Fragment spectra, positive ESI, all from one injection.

{"title": "F1", "precMz": 282.1698, "precursorCharge": "1+", "peakList": {"80.0501": [67, "C5H6N+"], "93.0704": [64, "C7H9+"], "107.0859": [64, "C8H11+"], "135.0804": [66, "C9H11O+"], "152.0707": [82, "C8H10NO2+"], "153.0909": [111, "C9H13O2+"], "168.1018": [72, "C9H14NO2+"], "180.1017": [69, "C10H14NO2+"], "200.0917": [300, "C9H14NO4+ (loss of C6H10)"], "209.1532": [64, "C13H21O2+ (loss of C2H3NO2)"], "214.1075": [98, "C10H16NO4+ from *C=C(C)C1CNC(C(=O)O)C1CC(=O)O"], "226.1071": [59, "C11H16NO4+ from *CC=C(C)C1CNC(C(=O)O)C1CC(=O)O"], "236.1644": [541, "C14H22NO2+ (loss of CH2O2)"], "282.1699": [999, "precursor"]}}
Interpretation: Putatively Dainic Acid A (C15H23NO4, [M+H]+): CC(C)=CCC=C(C)C1CNC(C(=O)O)C1CC(=O)O. Retention 5.8 min.

{"title": "F2", "precMz": 282.1698, "precursorCharge": "1+", "peakList": {"80.0501": [70, "C5H6N+"], "107.0858": [64, "C8H11+"], "138.0551": [64, "C7H8NO2+"], "152.0709": [73, "C8H10NO2+"], "153.0910": [111, "C9H13O2+"], "168.1017": [77, "C9H14NO2+"], "180.1017": [83, "C10H14NO2+"], "190.1592": [61, "C13H20N+ (loss of C2H4O4)"], "200.0917": [289, "C9H14NO4+ (loss of C6H10)"], "209.1535": [74, "C13H21O2+ (loss of C2H3NO2)"], "214.1072": [115, "C10H16NO4+ from *C=C(C)C1CNC(C(=O)O)C1CC(=O)O"], "226.1075": [69, "C11H16NO4+ from *CC=C(C)C1CNC(C(=O)O)C1CC(=O)O"], "236.1644": [547, "C14H22NO2+ (loss of CH2O2)"], "282.1698": [999, "precursor"]}}
Interpretation: Putatively Dainic Acid A (C15H23NO4, [M+H]+): CC(C)=CCC=C(C)C1CNC(C(=O)O)C1CC(=O)O. Retention 5.9 min.

{"title": "F3", "precMz": 310.1646, "precursorCharge": "1+", "peakList": {"80.0501": [188, "C5H6N+"], "108.0447": [403, "C6H6NO+"], "111.1171": [680, "C8H15+"], "154.0499": [517, "C7H8NO3+"], "159.1167": [283, "C12H15+"], "173.1325": [162, "C13H17+"], "180.0658": [300, "C9H10NO3+"], "196.0969": [173, "C10H14NO3+"], "218.1540": [184, "C14H20NO+ (loss of C2H4O4)"], "219.1374": 210, "236.1644": [308, "C14H22NO2+ (loss of C2H2O3)"], "264.1592": [999, "C15H22NO3+ (loss of CH2O2)"], "282.1695": 175, "286.9201": 223}}
Interpretation: The ion is C16H24NO5+. (p = 0.99). Retention 7.1 min.

{"title": "F4", "precMz": 179.0926, "precursorCharge": "1+", "peakList": {"95.0608": [234, "C5H7N2+ (loss of C3H4N2O)"], "96.0561": [50, "C4H6N3+ (loss of C4H5NO)"], "97.0401": [46, "C4H5N2O+ (loss of C4H6N2)"], "97.0764": [57, "C5H9N2+ (loss of C3H2N2O)"], "110.0716": [59, "C5H8N3+ (loss of C3H3NO)"], "111.0918": [42, "C6H11N2+ (loss of C2N2O)"], "120.0559": [69, "C6H6N3+ (loss of C2H5NO)"], "136.0869": [89, "C7H10N3+ (loss of HNCO)"], "137.0822": [999, "C6H9N4+ (loss of C2H2O)"], "138.0663": [69, "C6H8N3O+ (loss of C2H3N)"], "138.1024": 110, "162.1023": 63, "179.0928": [261, "precursor"]}}
Interpretation: The ion is C8H11N4O+. (p = 0.96). Retention 10.9 min.

{"title": "F5", "precMz": 280.1541, "precursorCharge": "1+", "peakList": {"90.9771": 51, "109.1013": [55, "C8H13+"], "147.0805": [25, "C10H11O+"], "147.1169": [28, "C11H15+"], "152.0713": [22, "C8H10NO2+"], "178.0865": [35, "C10H12NO2+"], "188.1429": 40, "207.1379": [95, "C13H19O2+ (loss of C2H3NO2)"], "212.0922": [23, "C10H14NO4+ (loss of C5H8)"], "215.9190": 31, "220.1347": [28, "C13H18NO2+ (loss of C2H4O2)"], "234.1488": [122, "C14H20NO2+ (loss of CH2O2)"], "262.1438": [192, "C15H20NO3+ (loss of H2O)"], "280.1542": [999, "precursor"]}}
Interpretation: The ion is C15H22NO4+. (p = 0.99). Retention 4.9 min.

{"title": "F6", "precMz": 163.0977, "precursorCharge": "1+", "peakList": {"81.0452": [225, "C4H5N2+ (loss of C4H6N2)"], "82.0531": 147, "95.0608": [117, "C5H7N2+ (loss of C3H4N2)"], "97.0764": [95, "C5H9N2+ (loss of C3H2N2)"], "110.0716": [38, "C5H8N3+ (loss of C3H3N)"], "120.0557": [43, "C6H6N3+ (loss of C2H5N)"], "121.0761": [62, "C7H9N2+ (loss of CH2N2)"], "122.0714": [747, "C6H8N3+ (loss of C2H3N)"], "123.0792": [197, "C6H9N3+•"], "136.0868": [291, "C7H10N3+ (loss of HCN)"], "140.0817": 83, "146.0711": [46, "C8H8N3+ (loss of NH3)"], "163.0976": [999, "precursor"]}}
Interpretation: The ion is C8H11N4+. (p = 1.00). Retention 11.0 min.

{"title": "F7", "precMz": 296.1490, "precursorCharge": "1+", "peakList": {"81.0704": [382, "C6H9+"], "93.0704": [513, "C7H9+"], "107.0863": [252, "C8H11+"], "109.1015": [375, "C8H13+"], "124.0395": [298, "C6H6NO2+"], "135.1173": [261, "C10H15+"], "164.0702": [389, "C9H10NO2+"], "176.0703": [512, "C10H10NO2+"], "192.0657": [320, "C10H10NO3+"], "214.1236": [243, "C14H16NO+ (loss of CH6O4)"], "232.1330": [999, "C14H18NO2+ (loss of CH2O2 + H2O)"], "234.1503": [176, "C14H20NO2+ (loss of CH2O3)"], "278.1393": [229, "C15H20NO4+ (loss of H2O)"], "296.1490": [525, "precursor"]}}
Interpretation: The ion is C15H22NO5+. (p = 0.99). Retention 6.2 min.

{"title": "F8", "precMz": 282.1698, "precursorCharge": "1+", "peakList": {"80.0500": [89, "C5H6N+"], "90.9771": 73, "93.0704": [65, "C7H9+"], "107.0857": [68, "C8H11+"], "135.0805": [85, "C9H11O+"], "152.0706": [86, "C8H10NO2+"], "153.0908": [137, "C9H13O2+"], "168.1014": [74, "C9H14NO2+"], "180.1015": [72, "C10H14NO2+"], "200.0917": [280, "C9H14NO4+ (loss of C6H10)"], "209.1537": [67, "C13H21O2+ (loss of C2H3NO2)"], "214.1071": [146, "C10H16NO4+ from *C=C(C)C1CNC(C(=O)O)C1CC(=O)O"], "236.1645": [551, "C14H22NO2+ (loss of CH2O2)"], "282.1700": [999, "precursor"]}}
Interpretation: Dainic Acid A, C15H23NO4, [M+H]+, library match (level 2). SMILES CC(C)=CCC=C(C)C1CNC(C(=O)O)C1CC(=O)O. Retention 6.3 min.

{"title": "F9", "precMz": 282.1698, "precursorCharge": "1+", "peakList": {"80.0501": [72, "C5H6N+"], "93.0704": [72, "C7H9+"], "107.0856": [70, "C8H11+"], "152.0704": [79, "C8H10NO2+"], "153.0909": [118, "C9H13O2+"], "159.1166": [61, "C12H15+"], "168.1015": [75, "C9H14NO2+"], "180.1016": [87, "C10H14NO2+"], "200.0917": [278, "C9H14NO4+ (loss of C6H10)"], "209.1538": [75, "C13H21O2+ (loss of C2H3NO2)"], "214.1077": [104, "C10H16NO4+ from *C=C(C)C1CNC(C(=O)O)C1CC(=O)O"], "226.1073": [75, "C11H16NO4+ from *CC=C(C)C1CNC(C(=O)O)C1CC(=O)O"], "236.1644": [562, "C14H22NO2+ (loss of CH2O2)"], "282.1698": [999, "precursor"]}}
Interpretation: Dainic Acid A, C15H23NO4, [M+H]+, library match (level 2). SMILES N1CC(C(C)=CCC=C(C)C)C(CC(=O)O)C1C(=O)O Isomers are not excluded. Retention 6.0 min.

{"title": "F10", "precMz": 280.1542, "precursorCharge": "1+", "peakList": {"81.0704": [195, "C6H9+"], "106.0655": [193, "C7H8N+"], "109.1015": [679, "C8H13+"], "119.0858": [189, "C9H11+"], "147.0810": [116, "C10H11O+"], "147.1167": [228, "C11H15+"], "152.0705": [191, "C8H10NO2+"], "178.0861": [203, "C10H12NO2+"], "198.0767": [325, "C9H12NO4+ (loss of C6H10)"], "207.1379": [414, "C13H19O2+ (loss of C2H3NO2)"], "216.1381": [142, "C14H18NO+ (loss of CH2O2 + H2O)"], "224.0918": [136, "C11H14NO4+ (loss of C4H8)"], "234.1487": [781, "C14H20NO2+ (loss of CH2O2)"], "280.1543": [999, "precursor"]}}
Interpretation: The ion is C15H22NO4+. (p = 1.00). Retention 5.2 min.

{"title": "F11", "precMz": 252.1592, "precursorCharge": "1+", "peakList": {"80.9485": 116, "95.0859": [62, "C7H11+"], "96.0447": [49, "C5H6NO+"], "109.0650": [125, "C7H9O+"], "124.0392": [135, "C6H6NO2+"], "133.1010": [59, "C10H13+"], "159.1167": [56, "C12H15+ (loss of C2H7NO3)"], "166.0862": [999, "C9H12NO2+ (loss of C5H10O)"], "171.1169": [50, "C13H15+ (loss of CH7NO3)"], "178.0862": [268, "C10H12NO2+ (loss of C4H10O)"], "216.1376": 127, "228.9504": 58, "234.1484": 276, "252.1585": [132, "precursor"]}}
Interpretation: C14H22NO3+; most likely C14H21NO3 as [M+H]+. No structure assigned. (p = 0.84). Retention 7.2 min.

{"title": "F12", "precMz": 163.0977, "precursorCharge": "1+", "peakList": {"81.0453": [213, "C4H5N2+ (loss of C4H6N2)"], "82.0531": 160, "95.0607": [110, "C5H7N2+ (loss of C3H4N2)"], "97.0764": [94, "C5H9N2+ (loss of C3H2N2)"], "110.0716": [32, "C5H8N3+ (loss of C3H3N)"], "120.0557": [36, "C6H6N3+ (loss of C2H5N)"], "121.0762": [59, "C7H9N2+ (loss of CH2N2)"], "122.0714": [749, "C6H8N3+ (loss of C2H3N)"], "123.0792": [188, "C6H9N3+•"], "136.0868": [280, "C7H10N3+ (loss of HCN)"], "140.0817": 117, "146.0712": [45, "C8H8N3+ (loss of NH3)"], "163.0977": [999, "precursor"]}}
Interpretation: The ion is C8H11N4+. (p = 1.00). Retention 10.9 min.

{"title": "F13", "precMz": 313.2364, "precursorCharge": "1+", "peakList": {"81.0705": [99, "C6H9+"], "93.0705": [69, "C7H9+"], "95.0862": [43, "C7H11+"], "97.1019": [64, "C7H13+"], "99.0808": [265, "C6H11O+"], "121.1014": [112, "C9H13+"], "139.1119": [154, "C9H15O+"], "157.1223": [999, "C9H17O2+"], "313.2365": [562, "precursor"]}}
Interpretation: The ion is C18H33O4+. (p = 1.00). Retention 10.3 min.

{"title": "F14", "precMz": 167.0926, "precursorCharge": "1+", "peakList": {"109.0763": [83, "C6H9N2+ (loss of CH2N2O)"], "124.0870": [50, "C6H10N3+ (loss of HNCO)"], "125.0823": [999, "C5H9N4+ (loss of C2H2O)"], "126.1026": 56, "150.1025": 113, "167.0926": [142, "precursor"]}}
Interpretation: C7H11N4O+; most likely C7H10N4O as [M+H]+. No structure assigned. (p = 0.94). Retention 10.9 min.
Candidates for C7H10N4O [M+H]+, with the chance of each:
  CC(=O)Nc1nc(C)nc(C)n1 (in silico) (0.06)
  CC(=O)Nc1nnc(C)c(C)n1 (in silico) (0.05)
  N-[6-(methylamino)pyrimidin-4-yl]acetamide, CNc1cc(NC(C)=O)ncn1 (0.04)
  other (0.85)

{"title": "F15", "precMz": 298.1647, "precursorCharge": "1+", "peakList": {"109.1015": [272, "C8H13+"], "119.0856": [98, "C9H11+"], "120.0809": [79, "C8H10N+"], "147.0804": [90, "C10H11O+"], "147.1168": [142, "C11H15+"], "152.0706": [135, "C8H10NO2+"], "178.0862": [105, "C10H12NO2+"], "188.1432": [130, "C13H18N+"], "207.1380": [224, "C13H19O2+ (loss of C2H5NO3)"], "212.0916": [120, "C10H14NO4+ (loss of C5H10O)"], "220.1327": 93, "234.1487": [507, "C14H20NO2+ (loss of CH2O2 + H2O)"], "280.1541": [999, "C15H22NO4+ (loss of H2O)"], "298.1646": [104, "precursor"]}}
Interpretation: C15H24NO5+; most likely C15H23NO5 as [M+H]+. No structure assigned. (p = 0.95). Retention 4.8 min.

{"title": "F16", "precMz": 161.0821, "precursorCharge": "1+", "peakList": {"79.0296": [80, "C4H3N2+ (loss of C4H6N2)"], "93.0451": [161, "C5H5N2+ (loss of C3H4N2)"], "107.0606": [39, "C6H7N2+ (loss of C2H2N2)"], "120.0558": [860, "C6H6N3+ (loss of C2H3N)"], "121.0636": [669, "C6H7N3+•"], "134.0713": [190, "C7H8N3+ (loss of HCN)"], "138.0661": 173, "161.0821": [999, "precursor"]}}
Interpretation: The ion is C8H9N4+. (p = 1.00). Retention 11.0 min.

{"title": "F17", "precMz": 190.1086, "precursorCharge": "1+", "peakList": {"80.0501": [126, "C5H6N+"], "81.0453": [85, "C4H5N2+"], "107.0608": [104, "C6H7N2+ (loss of C3H5N3)"], "108.0561": [183, "C5H6N3+ (loss of C4H6N2)"], "110.0716": [141, "C5H8N3+ (loss of C4H4N2)"], "111.0793": 80, "122.0715": [225, "C6H8N3+ (loss of C3H4N2)"], "124.0871": [120, "C6H10N3+ (loss of C3H2N2)"], "148.0868": [203, "C8H10N3+ (loss of CH2N2)"], "149.0821": [999, "C7H9N4+ (loss of C2H3N)"], "150.0899": [254, "C7H10N4+•"], "163.0977": [215, "C8H11N4+ (loss of HCN)"], "173.0821": [234, "C9H9N4+ (loss of NH3)"], "190.1085": [855, "precursor"]}}
Interpretation: The ion is C9H12N5+. (p = 0.99). Retention 11.0 min.

{"title": "F18", "precMz": 190.1085, "precursorCharge": "1+", "peakList": {"80.0500": [104, "C5H6N+"], "107.0606": [84, "C6H7N2+ (loss of C3H5N3)"], "108.0559": [200, "C5H6N3+ (loss of C4H6N2)"], "110.0715": [129, "C5H8N3+ (loss of C4H4N2)"], "122.0714": [264, "C6H8N3+ (loss of C3H4N2)"], "124.0871": [113, "C6H10N3+ (loss of C3H2N2)"], "147.0665": [86, "C7H7N4+ (loss of C2H5N)"], "148.0867": [219, "C8H10N3+ (loss of CH2N2)"], "149.0230": 79, "149.0820": [999, "C7H9N4+ (loss of C2H3N)"], "150.0898": [239, "C7H10N4+•"], "163.0976": [178, "C8H11N4+ (loss of HCN)"], "173.0820": [237, "C9H9N4+ (loss of NH3)"], "190.1088": [792, "precursor"]}}
Interpretation: The ion is C9H12N5+. (p = 0.99). Retention 10.9 min.

{"title": "F19", "precMz": 153.1134, "precursorCharge": "1+", "peakList": {"85.0765": [161, "C4H9N2+ (loss of C3H4N2)"], "95.0608": [213, "C5H7N2+ (loss of C2H6N2)"], "109.0763": [75, "C6H9N2+ (loss of CH4N2)"], "110.0715": [602, "C5H8N3+ (loss of C2H5N)"], "111.0794": 799, "111.0914": [253, "C6H11N2+ (loss of CH2N2)"], "112.0871": [969, "C5H10N3+ (loss of C2H3N)"], "126.1026": [57, "C6H12N3+ (loss of HCN)"], "136.0868": [368, "C7H10N3+ (loss of NH3)"], "153.1132": [999, "precursor"]}}
Interpretation: The ion is C7H13N4+. (p = 1.00). Retention 11.0 min.

{"title": "F20", "precMz": 202.1086, "precursorCharge": "1+", "peakList": {"79.0296": [46, "C4H3N2+"], "93.0452": [71, "C5H5N2+"], "95.0608": [41, "C5H7N2+"], "120.0558": [234, "C6H6N3+ (loss of C4H6N2)"], "121.0637": 80, "134.0713": [128, "C7H8N3+ (loss of C3H4N2)"], "160.0871": [41, "C9H10N3+ (loss of CH2N2)"], "161.0821": [999, "C8H9N4+ (loss of C2H3N)"], "162.0899": [129, "C8H10N4+•"], "175.0977": [121, "C9H11N4+ (loss of HCN)"], "179.0926": 163, "202.1087": [687, "precursor"]}}
Interpretation: The ion is C10H12N5+. (p = 0.99). Retention 11.0 min.

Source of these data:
MS platform: Q Exactive
Run type: standard
Method: Q Exactive, positive mode, top5 DDA
Data set: Pseudonitzschia Cell Extracts 191228
